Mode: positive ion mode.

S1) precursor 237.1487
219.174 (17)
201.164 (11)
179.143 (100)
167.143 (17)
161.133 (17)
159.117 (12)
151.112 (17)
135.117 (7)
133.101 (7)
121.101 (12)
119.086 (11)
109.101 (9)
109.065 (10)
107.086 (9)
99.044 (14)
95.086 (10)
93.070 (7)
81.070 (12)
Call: Composition C14H21O3+; not identified further. Observed at 9.6 min.

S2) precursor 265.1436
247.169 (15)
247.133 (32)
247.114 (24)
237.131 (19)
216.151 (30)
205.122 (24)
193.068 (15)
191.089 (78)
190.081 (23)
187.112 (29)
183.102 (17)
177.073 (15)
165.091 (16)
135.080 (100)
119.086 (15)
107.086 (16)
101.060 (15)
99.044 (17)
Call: Composition C15H21O4+; not identified further. Observed at 9.3 min.

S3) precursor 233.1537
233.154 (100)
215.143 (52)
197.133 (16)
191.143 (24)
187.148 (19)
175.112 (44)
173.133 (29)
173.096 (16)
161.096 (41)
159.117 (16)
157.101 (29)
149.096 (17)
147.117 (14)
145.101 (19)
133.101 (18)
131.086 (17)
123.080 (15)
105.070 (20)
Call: Composition C15H21O2+; not identified further. Observed at 9.3 min.

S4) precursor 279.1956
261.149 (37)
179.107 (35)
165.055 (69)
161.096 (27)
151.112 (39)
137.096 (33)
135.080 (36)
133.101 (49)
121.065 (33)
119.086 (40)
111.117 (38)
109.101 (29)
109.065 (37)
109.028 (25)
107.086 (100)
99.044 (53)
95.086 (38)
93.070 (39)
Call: Composition C17H27O3+; not identified further. Observed at 9.1 min.

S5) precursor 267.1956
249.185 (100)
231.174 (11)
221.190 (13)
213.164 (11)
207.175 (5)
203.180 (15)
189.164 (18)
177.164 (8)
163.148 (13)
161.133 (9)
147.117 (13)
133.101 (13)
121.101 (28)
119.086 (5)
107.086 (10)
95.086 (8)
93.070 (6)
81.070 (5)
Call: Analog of FA 18:2;O; mass difference -30.0470, -C2H6. Formula C16H26O3, [M+H]+. Treat the relationship as a lead only. Observed at 9.1 min.

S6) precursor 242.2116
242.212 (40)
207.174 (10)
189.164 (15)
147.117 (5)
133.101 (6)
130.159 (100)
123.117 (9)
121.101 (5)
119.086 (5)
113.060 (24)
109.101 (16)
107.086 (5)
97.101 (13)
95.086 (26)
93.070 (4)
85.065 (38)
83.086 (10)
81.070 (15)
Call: Ion C14H28NO2+, likely [M+H]+ of C14H27NO2; structure open. Observed at 9.2 min.

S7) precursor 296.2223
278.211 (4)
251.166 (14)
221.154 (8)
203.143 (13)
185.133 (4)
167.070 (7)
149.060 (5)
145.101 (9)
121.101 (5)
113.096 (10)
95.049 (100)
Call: Composition C17H30NO3+; not identified further. Observed at 9.5 min.

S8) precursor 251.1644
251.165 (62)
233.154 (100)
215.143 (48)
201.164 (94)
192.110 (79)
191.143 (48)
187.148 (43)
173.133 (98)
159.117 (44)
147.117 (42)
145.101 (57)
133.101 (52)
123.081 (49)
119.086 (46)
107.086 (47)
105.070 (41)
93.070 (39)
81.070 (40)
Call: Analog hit: 5-hydroxyculmorin | CC1(C)C(O)CCC2(C)C3C(O)CC2(C)C(O)C31 | [M+H-H2O]+ | delta +13.9793 | +O -H2. That gives C15H23O3+. The formula is firmer than the structure. Observed at 9.1 min.

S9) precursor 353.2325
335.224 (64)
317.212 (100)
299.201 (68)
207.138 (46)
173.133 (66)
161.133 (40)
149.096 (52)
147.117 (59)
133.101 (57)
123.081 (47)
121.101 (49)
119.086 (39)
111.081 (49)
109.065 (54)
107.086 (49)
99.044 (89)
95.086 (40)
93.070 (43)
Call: Composition C20H33O5+; not identified further. Observed at 9.0 min.

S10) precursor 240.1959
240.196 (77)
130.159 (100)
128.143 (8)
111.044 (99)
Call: Ion C14H26NO2+, likely [M+H]+ of C14H25NO2; structure open. Observed at 9.3 min.
Structure candidates for C14H25NO2 [M+H]+, most likely first: [5-[(octylamino)methyl]furan-2-yl]methanol, CCCCCCCCNCc1ccc(CO)o1 0.45; [5-[(dibutylamino)methyl]furan-2-yl]methanol, CCCCN(CCCC)Cc1ccc(CO)o1 0.24; [5-[[bis(2-methylpropyl)amino]methyl]furan-2-yl]methanol, CC(C)CN(Cc1ccc(CO)o1)CC(C)C 0.04; other 0.27

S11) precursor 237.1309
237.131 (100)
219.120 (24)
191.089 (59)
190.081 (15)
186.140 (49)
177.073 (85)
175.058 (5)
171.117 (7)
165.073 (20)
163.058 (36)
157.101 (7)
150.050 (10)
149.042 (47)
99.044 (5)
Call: Composition C14H21OS+; not identified further. Observed at 9.0 min.

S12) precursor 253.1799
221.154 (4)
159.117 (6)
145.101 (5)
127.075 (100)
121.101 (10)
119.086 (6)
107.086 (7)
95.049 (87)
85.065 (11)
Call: Composition C15H25O3+; not identified further. Observed at 9.0 min.

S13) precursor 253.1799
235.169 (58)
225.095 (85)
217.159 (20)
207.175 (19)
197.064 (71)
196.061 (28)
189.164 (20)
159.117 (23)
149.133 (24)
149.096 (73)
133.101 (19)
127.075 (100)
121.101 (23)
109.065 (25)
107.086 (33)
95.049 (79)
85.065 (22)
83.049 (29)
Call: Composition C15H25O3+; not identified further. Observed at 9.1 min.

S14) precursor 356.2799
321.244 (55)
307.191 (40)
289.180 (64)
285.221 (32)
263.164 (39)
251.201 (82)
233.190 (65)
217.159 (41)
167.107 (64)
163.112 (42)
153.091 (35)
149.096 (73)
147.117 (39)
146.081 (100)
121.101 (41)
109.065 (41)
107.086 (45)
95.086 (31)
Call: Composition C20H38NO4+; not identified further. Observed at 9.0 min.

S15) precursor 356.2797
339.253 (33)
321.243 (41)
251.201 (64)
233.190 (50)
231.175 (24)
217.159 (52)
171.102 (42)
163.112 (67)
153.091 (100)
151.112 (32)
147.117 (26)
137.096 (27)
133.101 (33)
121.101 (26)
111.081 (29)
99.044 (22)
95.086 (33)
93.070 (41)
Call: Ion C20H38NO4+, likely [M+NH4]+ of C20H34O4; structure open. Observed at 9.3 min.

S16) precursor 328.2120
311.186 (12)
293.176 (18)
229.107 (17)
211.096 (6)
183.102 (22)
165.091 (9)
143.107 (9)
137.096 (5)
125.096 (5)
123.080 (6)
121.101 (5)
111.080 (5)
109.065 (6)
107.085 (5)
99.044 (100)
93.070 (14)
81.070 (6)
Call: Composition C17H30NO5+; not identified further. Observed at 9.2 min.

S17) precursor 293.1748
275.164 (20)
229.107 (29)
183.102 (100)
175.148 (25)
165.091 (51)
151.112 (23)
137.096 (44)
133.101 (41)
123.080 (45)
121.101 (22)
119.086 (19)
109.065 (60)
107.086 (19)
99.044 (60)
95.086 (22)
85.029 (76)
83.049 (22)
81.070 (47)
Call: Composition C17H25O4+; not identified further. Observed at 9.3 min.

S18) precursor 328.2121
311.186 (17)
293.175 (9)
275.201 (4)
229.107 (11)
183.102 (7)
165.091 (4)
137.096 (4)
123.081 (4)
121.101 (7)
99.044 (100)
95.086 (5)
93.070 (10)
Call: Ion C17H30NO5+, likely [M+NH4]+ of C17H26O5; structure open. Observed at 9.0 min.

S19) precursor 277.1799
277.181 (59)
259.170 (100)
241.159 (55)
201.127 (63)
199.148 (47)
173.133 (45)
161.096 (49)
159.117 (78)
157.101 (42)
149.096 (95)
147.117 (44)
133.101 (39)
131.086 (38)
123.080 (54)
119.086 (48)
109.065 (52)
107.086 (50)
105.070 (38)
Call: Composition C17H25O3+; not identified further. Observed at 9.5 min.

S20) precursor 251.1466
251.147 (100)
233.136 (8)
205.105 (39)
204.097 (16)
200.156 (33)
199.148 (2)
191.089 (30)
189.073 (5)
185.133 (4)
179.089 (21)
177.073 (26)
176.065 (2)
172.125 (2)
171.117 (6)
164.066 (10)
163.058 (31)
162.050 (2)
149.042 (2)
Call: Tentative composition C15H23OS+. Observed at 9.5 min.

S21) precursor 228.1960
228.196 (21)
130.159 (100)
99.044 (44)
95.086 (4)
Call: Ion C13H26NO2+, likely [M+H]+ of C13H25NO2; structure open. Observed at 9.0 min.
Structure candidates for C13H25NO2 [M+H]+, most likely first: N-octyl-4-oxopentanamide, CCCCCCCCNC(=O)CCC(C)=O 0.35; other 0.65

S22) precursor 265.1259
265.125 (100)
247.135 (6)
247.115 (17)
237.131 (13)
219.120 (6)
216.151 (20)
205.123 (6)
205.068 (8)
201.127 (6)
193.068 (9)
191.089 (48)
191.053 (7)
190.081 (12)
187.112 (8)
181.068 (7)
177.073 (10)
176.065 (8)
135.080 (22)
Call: Tentative composition C15H21O2S+. Observed at 9.2 min.

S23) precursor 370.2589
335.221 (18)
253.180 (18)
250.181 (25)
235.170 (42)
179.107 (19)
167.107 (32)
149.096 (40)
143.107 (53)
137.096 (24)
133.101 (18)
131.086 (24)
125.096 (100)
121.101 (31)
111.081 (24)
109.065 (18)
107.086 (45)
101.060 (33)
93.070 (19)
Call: Composition C20H36NO5+; not identified further. Observed at 9.5 min.

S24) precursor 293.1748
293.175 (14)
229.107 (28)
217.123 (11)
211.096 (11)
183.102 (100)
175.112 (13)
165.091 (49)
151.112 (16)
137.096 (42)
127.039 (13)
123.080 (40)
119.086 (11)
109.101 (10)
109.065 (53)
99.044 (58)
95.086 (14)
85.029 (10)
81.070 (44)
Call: Composition C17H25O4+; not identified further. Observed at 9.0 min.

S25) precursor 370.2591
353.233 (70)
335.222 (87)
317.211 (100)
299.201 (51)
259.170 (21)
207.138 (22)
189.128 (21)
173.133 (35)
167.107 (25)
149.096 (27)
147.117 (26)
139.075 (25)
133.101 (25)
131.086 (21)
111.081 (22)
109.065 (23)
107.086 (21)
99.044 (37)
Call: Ion C20H36NO5+, likely [M+NH4]+ of C20H32O5; structure open. Observed at 9.0 min.

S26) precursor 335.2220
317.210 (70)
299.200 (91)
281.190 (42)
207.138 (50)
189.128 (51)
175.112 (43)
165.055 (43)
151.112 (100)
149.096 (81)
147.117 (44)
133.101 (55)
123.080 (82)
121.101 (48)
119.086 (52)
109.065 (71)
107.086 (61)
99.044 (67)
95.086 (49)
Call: Composition C20H31O4+; not identified further. Observed at 9.1 min.

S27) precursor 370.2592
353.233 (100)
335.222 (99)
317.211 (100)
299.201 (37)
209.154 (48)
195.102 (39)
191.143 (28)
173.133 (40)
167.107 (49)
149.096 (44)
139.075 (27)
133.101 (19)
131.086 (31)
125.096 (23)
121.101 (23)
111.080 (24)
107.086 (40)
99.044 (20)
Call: Ion C20H36NO5+, likely [M+NH4]+ of C20H32O5; structure open. Observed at 9.1 min.

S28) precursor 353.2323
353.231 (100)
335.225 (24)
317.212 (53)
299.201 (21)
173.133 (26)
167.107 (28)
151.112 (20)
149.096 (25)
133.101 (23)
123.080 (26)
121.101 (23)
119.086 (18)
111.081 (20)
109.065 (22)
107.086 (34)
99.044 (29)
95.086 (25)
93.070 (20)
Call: Composition C20H33O5+; not identified further. Observed at 9.2 min.

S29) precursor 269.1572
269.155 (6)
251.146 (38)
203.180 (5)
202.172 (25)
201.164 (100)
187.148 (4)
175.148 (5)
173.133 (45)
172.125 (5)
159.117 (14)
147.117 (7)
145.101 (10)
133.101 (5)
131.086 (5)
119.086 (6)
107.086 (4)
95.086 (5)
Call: Tentative composition C15H25O2S+. Observed at 9.1 min.

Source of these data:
Source given for the study: environmental samples
Acquired on: Q Exactive
Study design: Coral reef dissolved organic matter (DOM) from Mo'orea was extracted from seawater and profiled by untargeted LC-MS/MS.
Method: Q Exactive LC-MS/MS, PPL extract
Setting: coral reef, Mo'orea
Material: seawater DOM (PPL extract)
Study: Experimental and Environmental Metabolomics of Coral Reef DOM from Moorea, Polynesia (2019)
